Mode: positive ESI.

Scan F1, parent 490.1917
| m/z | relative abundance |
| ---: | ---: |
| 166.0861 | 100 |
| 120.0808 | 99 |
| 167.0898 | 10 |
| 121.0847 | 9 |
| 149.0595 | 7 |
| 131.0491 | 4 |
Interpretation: Ion formula C21H32NO12+; adduct and structure open. (p = 0.99). RT 0.5 min.
Peak formulas, by exact mass: 120.0808: C8H10N+ | 131.0491: C9H7O+ | 149.0595: C9H9O2+ | 166.0861: C9H12NO2+

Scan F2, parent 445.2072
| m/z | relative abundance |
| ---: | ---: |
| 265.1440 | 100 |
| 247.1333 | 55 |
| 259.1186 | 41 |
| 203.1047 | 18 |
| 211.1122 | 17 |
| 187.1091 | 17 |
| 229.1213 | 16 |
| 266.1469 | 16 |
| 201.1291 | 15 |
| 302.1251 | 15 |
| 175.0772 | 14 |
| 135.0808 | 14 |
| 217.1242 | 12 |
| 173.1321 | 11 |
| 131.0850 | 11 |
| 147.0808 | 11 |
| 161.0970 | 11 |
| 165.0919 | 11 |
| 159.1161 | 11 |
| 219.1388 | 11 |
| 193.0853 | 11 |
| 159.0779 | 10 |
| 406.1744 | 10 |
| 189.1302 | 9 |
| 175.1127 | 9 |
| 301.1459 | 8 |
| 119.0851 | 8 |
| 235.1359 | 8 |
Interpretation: C21H33O10+; most likely C21H32O10 as [M+H]+. No structure assigned. (p = 0.93). RT 2.0 min.
Chance of each structure for C21H32O10 [M+H]+: 44% dihydrophaseic acid 4-O-glucoside, CC(C=CC1(O)C2(C)COC1(C)CC(OC1OC(CO)C(O)C(O)C1O)C2)=CC(=O)O | 5% CC1C2(OC3OC(CO)C(O)C(O)C3O)CC34CC(=O)OC3(CC(O)C4C)C1(C)CO2 | 51% not listed
Peak formulas, by exact mass: 119.0851: C9H11+ | 131.0850: C10H11+ | 135.0808: C9H11O+ | 147.0808: C10H11O+ | 159.1161: C12H15+ | 161.0970: C11H13O+ | 165.0919: C10H13O2+ | 173.1321: C13H17+ | 175.0772: C11H11O2+ | 175.1127: C12H15O+ | 193.0853: C11H13O3+ | 201.1291: C14H17O+ | 203.1047: C13H15O2+ | 211.1122: C15H15O+ | 217.1242: C14H17O2+ | 219.1388: C14H19O2+ | 229.1213: C15H17O2+ | 247.1333: C15H19O3+ (C6H14O7 lost) | 259.1186: C12H19O6+ (C9H14O4 lost) | 265.1440: C15H21O4+ (C6H12O6 lost)

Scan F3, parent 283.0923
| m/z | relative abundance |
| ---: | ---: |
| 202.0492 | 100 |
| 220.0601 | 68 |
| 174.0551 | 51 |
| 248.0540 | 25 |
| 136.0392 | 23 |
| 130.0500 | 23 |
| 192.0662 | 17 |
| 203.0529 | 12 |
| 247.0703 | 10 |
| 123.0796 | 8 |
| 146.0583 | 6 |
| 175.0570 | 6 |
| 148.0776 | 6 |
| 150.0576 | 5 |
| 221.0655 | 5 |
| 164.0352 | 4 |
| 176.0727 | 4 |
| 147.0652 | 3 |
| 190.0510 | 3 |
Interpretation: C12H15N2O6+; most likely C12H14N2O6 as [M+H]+. No structure assigned. Likely class: Carboxylic acids and derivatives. (p = 0.99). RT 0.7 min.
Chance of each structure for C12H14N2O6 [M+H]+: 20% NC(=O)CCC(Nc1c(O)cccc1C(=O)O)C(=O)O (in silico) | 3% Nc1ccc(O)c(C(=O)O)c1C(=O)CCC(N)C(=O)O | 77% not listed
Peak formulas, by exact mass: 123.0796: C8H11O+ (C4H4N2O5 lost) | 130.0500: C5H8NO3+ (C7H7NO3 lost) | 136.0392: C7H6NO2+ (C5H9NO4 lost) | 146.0583: C9H8NO+ (C3H7NO5 lost) | 164.0352: C8H6NO3+ (C4H9NO3 lost) | 174.0551: C10H8NO2+ (C2H7NO4 lost) | 192.0662: C10H10NO3+ (C2H5NO3 lost) | 202.0492: C11H8NO3+ (CH7NO3 lost) | 220.0601: C11H10NO4+ (CH5NO2 lost) | 247.0703: C12H11N2O4+ (2 H2O lost) | 248.0540: C12H10NO5+ (H2O + NH3 lost)

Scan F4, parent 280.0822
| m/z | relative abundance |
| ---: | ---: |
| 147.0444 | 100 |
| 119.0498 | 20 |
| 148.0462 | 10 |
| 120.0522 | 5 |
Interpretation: Ion formula C13H14NO6+; adduct and structure open. (p = 0.99). RT 2.2 min.
Peak formulas, by exact mass: 119.0498: C8H7O+ (C5H7NO5 lost) | 147.0444: C9H7O2+ (C4H7NO4 lost)

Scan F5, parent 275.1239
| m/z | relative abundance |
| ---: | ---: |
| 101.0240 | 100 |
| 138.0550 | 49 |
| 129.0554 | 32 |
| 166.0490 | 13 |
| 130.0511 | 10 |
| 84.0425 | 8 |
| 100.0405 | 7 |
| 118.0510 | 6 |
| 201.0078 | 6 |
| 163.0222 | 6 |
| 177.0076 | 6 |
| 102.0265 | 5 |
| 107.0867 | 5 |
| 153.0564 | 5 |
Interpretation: C11H19N2O6+; most likely C11H18N2O6 as [M+H]+. No structure assigned. (p = 0.92). RT 0.8 min.
Chance of each structure for C11H18N2O6 [M+H]+: 16% CCOC(=O)CCC(=O)NC(CCC(N)=O)C(=O)O (in silico) | 84% not listed
Peak formulas, by exact mass: 84.0425: C4H6NO+ (C7H13NO5 lost) | 100.0405: C4H6NO2+ (C7H13NO4 lost) | 101.0240: C4H5O3+ (C7H14N2O3 lost) | 107.0867: C8H11+ (C3H8N2O6 lost) | 118.0510: C4H8NO3+ (C7H11NO3 lost) | 129.0554: C6H9O3+ (C5H10N2O3 lost) | 130.0511: C5H8NO3+ (C6H11NO3 lost) | 138.0550: C7H8NO2+ (C4H11NO4 lost) | 153.0564: C8H9O3+ (C3H10N2O3 lost) | 163.0222: C5H7O6+ (C6H12N2 lost) | 166.0490: C8H8NO3+ (C3H11NO3 lost)

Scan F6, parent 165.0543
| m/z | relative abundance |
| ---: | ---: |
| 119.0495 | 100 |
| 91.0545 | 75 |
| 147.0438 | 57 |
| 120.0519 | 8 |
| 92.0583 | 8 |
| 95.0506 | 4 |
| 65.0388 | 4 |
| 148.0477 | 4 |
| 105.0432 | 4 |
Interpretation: Ion formula C9H9O3+; adduct and structure open. (p = 1.00). RT 3.2 min.
Peak formulas, by exact mass: 91.0545: C7H7+ (C2H2O3 lost) | 95.0506: C6H7O+ (C3H2O2 lost) | 119.0495: C8H7O+ (CH2O2 lost) | 147.0438: C9H7O2+ (H2O lost)

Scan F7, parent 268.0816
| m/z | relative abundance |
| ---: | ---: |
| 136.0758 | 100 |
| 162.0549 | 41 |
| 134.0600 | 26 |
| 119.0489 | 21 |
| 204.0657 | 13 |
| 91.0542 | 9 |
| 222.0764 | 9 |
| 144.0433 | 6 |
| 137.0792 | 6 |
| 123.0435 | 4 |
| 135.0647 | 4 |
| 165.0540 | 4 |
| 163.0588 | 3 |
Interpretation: C12H14NO6+; most likely C12H13NO6 as [M+H]+. No structure assigned. (p = 0.98). RT 1.2 min.
Chance of each structure for C12H13NO6 [M+H]+: 16% O=C(O)CC(=O)NC(Cc1ccc(O)cc1)C(=O)O (in silico) | 84% not listed
Peak formulas, by exact mass: 91.0542: C7H7+ (C5H7NO6 lost) | 119.0489: C8H7O+ (C4H7NO5 lost) | 123.0435: C7H7O2+ (C5H7NO4 lost) | 134.0600: C8H8NO+ (C4H6O5 lost) | 136.0758: C8H10NO+ (C4H4O5 lost) | 144.0433: C9H6NO+ (C3H8O5 lost) | 162.0549: C9H8NO2+ (C3H6O4 lost) | 204.0657: C11H10NO3+ (CH2O2 + H2O lost) | 222.0764: C11H12NO4+ (CH2O2 lost)

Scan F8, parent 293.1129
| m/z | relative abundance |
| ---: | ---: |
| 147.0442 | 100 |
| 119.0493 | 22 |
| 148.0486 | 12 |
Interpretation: C14H17N2O5+; most likely C14H16N2O5 as [M+H]+. No structure assigned. (p = 0.95). RT 1.6 min.
Chance of each structure for C14H16N2O5 [M+H]+: 12% NC(=O)CCC(NC(=O)C=Cc1ccc(O)cc1)C(=O)O (in silico) | 88% not listed
Peak formulas, by exact mass: 119.0493: C8H7O+ (C6H10N2O4 lost) | 147.0442: C9H7O2+ (C5H10N2O3 lost)

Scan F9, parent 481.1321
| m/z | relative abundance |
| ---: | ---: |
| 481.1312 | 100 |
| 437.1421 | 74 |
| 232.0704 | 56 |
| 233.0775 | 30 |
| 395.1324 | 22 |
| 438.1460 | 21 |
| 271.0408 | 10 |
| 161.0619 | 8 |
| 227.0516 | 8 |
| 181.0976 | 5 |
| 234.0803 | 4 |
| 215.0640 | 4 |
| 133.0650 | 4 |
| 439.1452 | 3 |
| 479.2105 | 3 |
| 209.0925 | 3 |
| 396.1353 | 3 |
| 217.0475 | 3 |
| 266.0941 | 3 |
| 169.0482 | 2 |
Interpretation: C20H26NaO12+; most likely C20H26O12 as [M+Na]+. No structure assigned. (p = 0.94). RT 3.3 min.
Chance of each structure for C20H26O12 [M+Na]+: 20% COc1cc(C=CCO)cc(OC)c1OC1OC(COC(=O)CC(=O)O)C(O)C(O)C1O (in silico) | 80% not listed
Peak formulas, by exact mass: 133.0650: C9H9O+ | 209.0925: C13H14NaO+ | 233.0775: C11H14NaO4+ | 271.0408: C9H12NaO8+ | 437.1421: C19H26NaO10+ (CO2 lost) | 481.1312: precursor

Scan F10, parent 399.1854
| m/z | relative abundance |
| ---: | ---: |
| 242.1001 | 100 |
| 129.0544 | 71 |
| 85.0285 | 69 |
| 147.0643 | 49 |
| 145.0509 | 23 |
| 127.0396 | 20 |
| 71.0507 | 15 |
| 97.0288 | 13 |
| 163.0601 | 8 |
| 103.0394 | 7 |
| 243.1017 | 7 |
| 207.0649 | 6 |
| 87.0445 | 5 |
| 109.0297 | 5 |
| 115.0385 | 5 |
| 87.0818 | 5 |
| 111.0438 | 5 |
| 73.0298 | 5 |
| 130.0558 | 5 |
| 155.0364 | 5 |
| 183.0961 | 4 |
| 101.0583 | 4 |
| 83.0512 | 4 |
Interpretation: C16H31O11+; most likely C16H30O11 as [M+H]+. No structure assigned. (p = 0.98). RT 0.6 min.
Peak formulas, by exact mass: 71.0507: C4H7O+ | 73.0298: C3H5O2+ | 85.0285: C4H5O2+ | 87.0445: C4H7O2+ | 87.0818: C5H11O+ | 97.0288: C5H5O2+ | 101.0583: C5H9O2+ | 103.0394: C4H7O3+ | 109.0297: C6H5O2+ | 111.0438: C6H7O2+ | 115.0385: C5H7O3+ | 127.0396: C6H7O3+ | 129.0544: C6H9O3+ | 145.0509: C6H9O4+ | 147.0643: C6H11O4+ | 163.0601: C6H11O5+ | 207.0649: C11H11O4+ (C5H20O7 lost)

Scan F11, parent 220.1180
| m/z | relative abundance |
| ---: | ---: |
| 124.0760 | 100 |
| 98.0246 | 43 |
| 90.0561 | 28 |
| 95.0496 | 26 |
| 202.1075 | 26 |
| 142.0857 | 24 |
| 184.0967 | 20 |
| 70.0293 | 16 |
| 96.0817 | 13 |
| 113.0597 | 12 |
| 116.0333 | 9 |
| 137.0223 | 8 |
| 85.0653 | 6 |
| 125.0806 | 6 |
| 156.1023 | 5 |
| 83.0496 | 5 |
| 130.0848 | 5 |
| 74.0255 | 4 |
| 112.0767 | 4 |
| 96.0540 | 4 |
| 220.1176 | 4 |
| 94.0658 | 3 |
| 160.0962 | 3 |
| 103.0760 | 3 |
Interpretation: C9H17NO5, [M+H]+: pantothenic acid or an isomer (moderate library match). CC(C)(CO)C(O)C(=O)NCCC(=O)O. RT 0.6 min.
Peak formulas, by exact mass: 70.0293: C3H4NO+ (C6H14O4 lost) | 74.0255: C2H4NO2+ (C7H14O3 lost) | 83.0496: C5H7O+ (C4H11NO4 lost) | 85.0653: C5H9O+ (C4H9NO4 lost) | 90.0561: C3H8NO2+ (C6H10O3 lost) | 95.0496: C6H7O+ (C3H11NO4 lost) | 96.0817: C6H10N+ (C3H8O5 lost) | 98.0246: C4H4NO2+ (C5H14O3 lost) | 103.0760: C5H11O2+ (C4H7NO3 lost) | 112.0767: C6H10NO+ (C3H8O4 lost) | 113.0597: C6H9O2+ (C3H9NO3 lost) | 116.0333: C4H6NO3+ (C5H12O2 lost) | 124.0760: C7H10NO+ (C2H8O4 lost) | 142.0857: C7H12NO2+ (C2H6O3 lost) | 156.1023: C8H14NO2+ (CH2O2 + H2O lost) | 160.0962: C7H14NO3+ (C2H4O2 lost) | 184.0967: C9H14NO3+ (2 H2O lost) | 202.1075: C9H16NO4+ (H2O lost) | 220.1176: precursor

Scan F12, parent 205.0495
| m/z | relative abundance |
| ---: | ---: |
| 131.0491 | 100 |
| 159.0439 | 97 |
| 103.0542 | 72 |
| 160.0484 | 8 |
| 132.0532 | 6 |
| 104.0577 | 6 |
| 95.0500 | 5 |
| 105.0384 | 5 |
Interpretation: C11H9O4+; most likely C11H8O4 as [M+H]+. No structure assigned. (p = 0.98). RT 2.8 min.
Chance of each structure for C11H8O4 [M+H]+: 35% 2-(2-oxochromen-8-yl)acetic acid, O=C(O)Cc1cccc2ccc(=O)oc12 | 4% 2-(1-oxoisochromen-3-yl)acetic acid, O=C(O)Cc1cc2ccccc2c(=O)o1 | 3% Spirodilactone, O=C1CCC2(O1)OC(=O)c1ccccc12 | 58% not listed
Peak formulas, by exact mass: 103.0542: C8H7+ (C3H2O4 lost) | 131.0491: C9H7O+ (C2H2O3 lost) | 159.0439: C10H7O2+ (CH2O2 lost)

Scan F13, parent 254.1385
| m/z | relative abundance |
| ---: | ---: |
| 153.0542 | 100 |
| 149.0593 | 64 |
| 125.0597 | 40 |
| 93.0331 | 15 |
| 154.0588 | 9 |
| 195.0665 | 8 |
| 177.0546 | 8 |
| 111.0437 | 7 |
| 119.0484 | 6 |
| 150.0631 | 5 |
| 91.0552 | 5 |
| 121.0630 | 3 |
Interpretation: Ion formula C13H20NO4+; adduct and structure open. (p = 0.99). RT 0.5 min.
Peak formulas, by exact mass: 91.0552: C7H7+ (C6H13NO4 lost) | 93.0331: C6H5O+ (C7H15NO3 lost) | 111.0437: C6H7O2+ (C7H13NO2 lost) | 119.0484: C8H7O+ (C5H13NO3 lost) | 125.0597: C7H9O2+ (C6H11NO2 lost) | 149.0593: C9H9O2+ (C4H11NO2 lost) | 153.0542: C8H9O3+ (C5H11NO lost) | 177.0546: C10H9O3+ (C3H11NO lost) | 195.0665: C10H11O4+ (C3H9N lost)

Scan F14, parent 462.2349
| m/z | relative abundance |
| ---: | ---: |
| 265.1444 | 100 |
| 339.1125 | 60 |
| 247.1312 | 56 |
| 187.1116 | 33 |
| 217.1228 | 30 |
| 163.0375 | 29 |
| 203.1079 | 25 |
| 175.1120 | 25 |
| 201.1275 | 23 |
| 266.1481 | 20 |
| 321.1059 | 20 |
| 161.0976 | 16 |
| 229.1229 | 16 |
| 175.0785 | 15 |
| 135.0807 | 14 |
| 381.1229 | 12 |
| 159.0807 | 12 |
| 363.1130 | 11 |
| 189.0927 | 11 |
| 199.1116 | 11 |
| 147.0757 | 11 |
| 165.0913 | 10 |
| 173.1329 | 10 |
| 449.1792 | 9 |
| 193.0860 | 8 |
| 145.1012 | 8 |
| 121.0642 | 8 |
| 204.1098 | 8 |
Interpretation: Ion formula C21H36NO10+; adduct and structure open. (p = 0.99). RT 1.9 min.
Peak formulas, by exact mass: 121.0642: C8H9O+ | 135.0807: C9H11O+ | 145.1012: C11H13+ | 159.0807: C11H11O+ | 161.0976: C11H13O+ | 163.0375: C9H7O3+ | 165.0913: C10H13O2+ | 173.1329: C13H17+ | 175.1120: C12H15O+ | 187.1116: C13H15O+ | 189.0927: C12H13O2+ | 193.0860: C11H13O3+ | 199.1116: C14H15O+ | 201.1275: C14H17O+ | 203.1079: C13H15O2+ | 217.1228: C14H17O2+ | 229.1229: C15H17O2+ | 247.1312: C15H19O3+ | 265.1444: C15H21O4+ (C6H15NO6 lost)

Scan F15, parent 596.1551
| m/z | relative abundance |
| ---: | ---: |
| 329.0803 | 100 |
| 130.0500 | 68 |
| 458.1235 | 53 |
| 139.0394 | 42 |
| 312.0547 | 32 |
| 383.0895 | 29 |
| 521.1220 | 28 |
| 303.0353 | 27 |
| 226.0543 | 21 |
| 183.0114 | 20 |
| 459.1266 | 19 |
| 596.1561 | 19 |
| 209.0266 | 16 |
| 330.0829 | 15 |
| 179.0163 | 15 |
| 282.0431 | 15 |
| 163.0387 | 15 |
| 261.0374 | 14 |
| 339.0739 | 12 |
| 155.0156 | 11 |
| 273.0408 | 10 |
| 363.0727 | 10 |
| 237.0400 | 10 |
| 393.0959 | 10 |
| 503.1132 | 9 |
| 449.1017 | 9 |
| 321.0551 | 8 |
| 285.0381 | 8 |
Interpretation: C25H30N3O12S+; most likely C25H29N3O12S as [M+H]+. No structure assigned. (p = 0.95). RT 3.1 min.
Chance of each structure for C25H29N3O12S [M+H]+: 8% NC(CCC(=O)NC(CSc1cc(C2Oc3cc(O)cc(O)c3CC2O)cc(O)c1O)C(=O)NCC(=O)O)C(=O)O (in silico) | 7% NC(CCC(=O)NC(CSc1c(C2Oc3cc(O)cc(O)c3CC2O)ccc(O)c1O)C(=O)NCC(=O)O)C(=O)O (in silico) | 85% not listed
Peak formulas, by exact mass: 130.0500: C5H8NO3+ | 139.0394: C7H7O3+ | 155.0156: C7H7O2S+ | 163.0387: C9H7O3+ | 179.0163: C9H7O2S+ | 521.1220: C23H25N2O10S+ (C2H5NO2 lost) | 596.1561: precursor

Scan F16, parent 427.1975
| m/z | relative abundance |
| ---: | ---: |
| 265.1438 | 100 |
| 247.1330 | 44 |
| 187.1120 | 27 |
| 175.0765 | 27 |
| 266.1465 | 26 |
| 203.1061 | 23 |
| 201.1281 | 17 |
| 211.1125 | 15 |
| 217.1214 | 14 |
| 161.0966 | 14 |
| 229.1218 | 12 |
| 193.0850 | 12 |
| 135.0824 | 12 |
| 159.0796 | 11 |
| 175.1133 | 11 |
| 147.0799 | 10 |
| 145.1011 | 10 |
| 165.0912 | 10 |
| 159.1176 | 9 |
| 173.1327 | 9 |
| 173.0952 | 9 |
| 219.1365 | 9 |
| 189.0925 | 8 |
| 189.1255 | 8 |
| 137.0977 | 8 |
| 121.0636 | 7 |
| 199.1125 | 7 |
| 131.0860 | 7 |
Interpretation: Ion formula C21H31O9+; adduct and structure open. (p = 0.96). RT 1.9 min.
Peak formulas, by exact mass: 121.0636: C8H9O+ | 131.0860: C10H11+ | 137.0977: C9H13O+ | 145.1011: C11H13+ | 147.0799: C10H11O+ | 159.0796: C11H11O+ | 159.1176: C12H15+ | 161.0966: C11H13O+ | 165.0912: C10H13O2+ | 173.0952: C12H13O+ | 173.1327: C13H17+ | 175.0765: C11H11O2+ | 175.1133: C12H15O+ | 187.1120: C13H15O+ | 189.0925: C12H13O2+ | 189.1255: C13H17O+ | 193.0850: C11H13O3+ | 199.1125: C14H15O+ | 201.1281: C14H17O+ | 203.1061: C13H15O2+ | 211.1125: C15H15O+ | 217.1214: C14H17O2+ | 219.1365: C14H19O2+ | 229.1218: C15H17O2+ (C6H14O7 lost) | 247.1330: C15H19O3+ (C6H12O6 lost) | 265.1438: C15H21O4+ (C6H10O5 lost)

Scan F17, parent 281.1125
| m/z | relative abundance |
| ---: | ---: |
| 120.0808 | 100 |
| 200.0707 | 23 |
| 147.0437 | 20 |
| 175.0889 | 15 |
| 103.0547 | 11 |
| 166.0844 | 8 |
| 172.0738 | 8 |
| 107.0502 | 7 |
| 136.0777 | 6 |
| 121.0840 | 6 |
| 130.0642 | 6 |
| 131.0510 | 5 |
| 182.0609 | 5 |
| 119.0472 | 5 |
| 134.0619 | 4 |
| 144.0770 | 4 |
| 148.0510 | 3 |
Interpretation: [M+H]+ of C13H16N2O5. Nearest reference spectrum Asp-Phe, O=C(O)CC(N)C(O)=NC(Cc1ccccc1)C(=O)O; the fit is partial, so an isomer is as likely. RT 1.2 min.
Peak formulas, by exact mass: 103.0547: C8H7+ (C5H10N2O5 lost) | 107.0502: C7H7O+ (C6H10N2O4 lost) | 120.0808: C8H10N+ (C5H7NO5 lost) | 130.0642: C9H8N+ (C4H9NO5 lost) | 166.0844: C9H12NO2+ (C4H5NO3 lost) | 172.0738: C11H10NO+ (C2H7NO4 lost) | 182.0609: C12H8NO+ (CH9NO4 lost) | 200.0707: C12H10NO2+ (CH7NO3 lost)

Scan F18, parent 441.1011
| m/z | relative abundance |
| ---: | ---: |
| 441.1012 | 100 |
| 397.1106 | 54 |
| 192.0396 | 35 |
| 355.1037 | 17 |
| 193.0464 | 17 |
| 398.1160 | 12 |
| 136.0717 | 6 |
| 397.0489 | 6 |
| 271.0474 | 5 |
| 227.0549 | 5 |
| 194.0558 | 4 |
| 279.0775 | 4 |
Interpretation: C17H22NaO12+; most likely C17H22O12 as [M+Na]+. No structure assigned. (p = 0.98). RT 1.2 min.
Chance of each structure for C17H22O12 [M+Na]+: 13% COc1cc(O)cc(OC)c1OC1OC(COC(=O)CC(=O)O)C(O)C(O)C1O (in silico) | 11% COc1cc(OC2OC(COC(=O)CC(=O)O)C(O)C(O)C2O)cc(OC)c1O (in silico) | 76% not listed
Peak formulas, by exact mass: 193.0464: C8H10NaO4+ | 271.0474: C11H11O8+ (C6H11NaO4 lost) | 397.1106: C16H22NaO10+ (CO2 lost) | 441.1012: precursor

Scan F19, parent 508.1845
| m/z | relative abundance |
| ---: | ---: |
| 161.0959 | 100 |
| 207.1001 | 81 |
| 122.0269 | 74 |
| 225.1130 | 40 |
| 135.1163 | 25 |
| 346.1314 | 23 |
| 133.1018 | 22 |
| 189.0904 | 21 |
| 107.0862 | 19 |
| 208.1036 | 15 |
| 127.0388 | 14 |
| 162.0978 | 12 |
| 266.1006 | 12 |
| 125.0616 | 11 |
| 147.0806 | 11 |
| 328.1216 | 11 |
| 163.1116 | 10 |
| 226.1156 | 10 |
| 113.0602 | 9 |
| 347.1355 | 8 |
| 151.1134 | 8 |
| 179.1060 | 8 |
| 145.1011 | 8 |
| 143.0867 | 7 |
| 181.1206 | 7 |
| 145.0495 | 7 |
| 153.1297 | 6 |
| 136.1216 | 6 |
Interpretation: C21H34NO11S+; most likely C21H33NO11S as [M+H]+. No structure assigned. (p = 0.92). RT 3.3 min.
Peak formulas, by exact mass: 107.0862: C8H11+ | 113.0602: C6H9O2+ | 122.0269: C3H8NO2S+ | 127.0388: C6H7O3+ | 133.1018: C10H13+ | 135.1163: C10H15+ | 143.0867: C11H11+ | 145.0495: C6H9O4+ | 145.1011: C11H13+ | 147.0806: C10H11O+ | 151.1134: C10H15O+ | 161.0959: C11H13O+ | 163.1116: C11H15O+ | 179.1060: C11H15O2+ | 181.1206: C11H17O2+ | 189.0904: C12H13O2+ | 207.1001: C12H15O3+ | 328.1216: C15H22NO5S+ (C6H12O6 lost) | 346.1314: C15H24NO6S+ (C6H10O5 lost)

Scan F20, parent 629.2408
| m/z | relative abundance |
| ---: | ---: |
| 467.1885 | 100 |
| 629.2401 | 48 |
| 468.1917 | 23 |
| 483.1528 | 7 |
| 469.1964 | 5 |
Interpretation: C27H42NaO15+; most likely C27H42O15 as [M+Na]+. No structure assigned. (p = 0.95). RT 0.9 min.
Peak formulas, by exact mass: 467.1885: C21H32NaO10+ (C6H10O5 lost) | 483.1528: C20H28NaO12+ (C7H14O3 lost) | 629.2401: precursor

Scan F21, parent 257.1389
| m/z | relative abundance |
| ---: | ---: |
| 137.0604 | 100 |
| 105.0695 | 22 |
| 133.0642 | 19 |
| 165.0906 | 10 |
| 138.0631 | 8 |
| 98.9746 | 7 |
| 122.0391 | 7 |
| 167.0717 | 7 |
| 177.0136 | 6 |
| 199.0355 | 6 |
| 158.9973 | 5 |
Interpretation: C13H21O5+; most likely C13H20O5 as [M+H]+. No structure assigned. Likely class: Phenol ethers. (p = 0.94). RT 3.0 min.
Chance of each structure for C13H20O5 [M+H]+: 22% 2-[4-(3-Hydroxypropyl)-2-methoxyphenoxy]-1,3-propanediol, COc1cc(CCCO)ccc1OC(CO)CO | 78% not listed
Peak formulas, by exact mass: 105.0695: C8H9+ (C5H12O5 lost) | 133.0642: C9H9O+ (C4H12O4 lost) | 137.0604: C8H9O2+ (C5H12O3 lost) | 165.0906: C10H13O2+ (C3H8O3 lost) | 167.0717: C9H11O3+ (C4H10O2 lost)

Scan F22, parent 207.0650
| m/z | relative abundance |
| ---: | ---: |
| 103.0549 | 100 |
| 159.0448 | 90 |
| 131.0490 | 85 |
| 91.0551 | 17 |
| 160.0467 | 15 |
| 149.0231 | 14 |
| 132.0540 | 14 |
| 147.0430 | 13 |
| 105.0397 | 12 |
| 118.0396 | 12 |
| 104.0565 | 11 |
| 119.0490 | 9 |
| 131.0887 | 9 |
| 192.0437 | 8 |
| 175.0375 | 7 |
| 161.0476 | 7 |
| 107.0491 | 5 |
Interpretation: Ion formula C11H11O4+; adduct and structure open. (p = 0.98). RT 2.9 min.
Peak formulas, by exact mass: 91.0551: C7H7+ (C4H4O4 lost) | 103.0549: C8H7+ (C3H4O4 lost) | 107.0491: C7H7O+ (C4H4O3 lost) | 119.0490: C8H7O+ (C3H4O3 lost) | 131.0490: C9H7O+ (C2H4O3 lost) | 147.0430: C9H7O2+ (C2H4O2 lost) | 149.0231: C8H5O3+ (C3H6O lost) | 159.0448: C10H7O2+ (CH4O2 lost) | 175.0375: C10H7O3+ (CH4O lost)

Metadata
Source given for the study: food metagenome
Acquired on: maXis
Preparation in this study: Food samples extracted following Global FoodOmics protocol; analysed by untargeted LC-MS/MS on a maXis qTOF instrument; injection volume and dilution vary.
This injection: method: dilution 1x; material: avocado
Dataset: GFOP - subsets - Qemistree
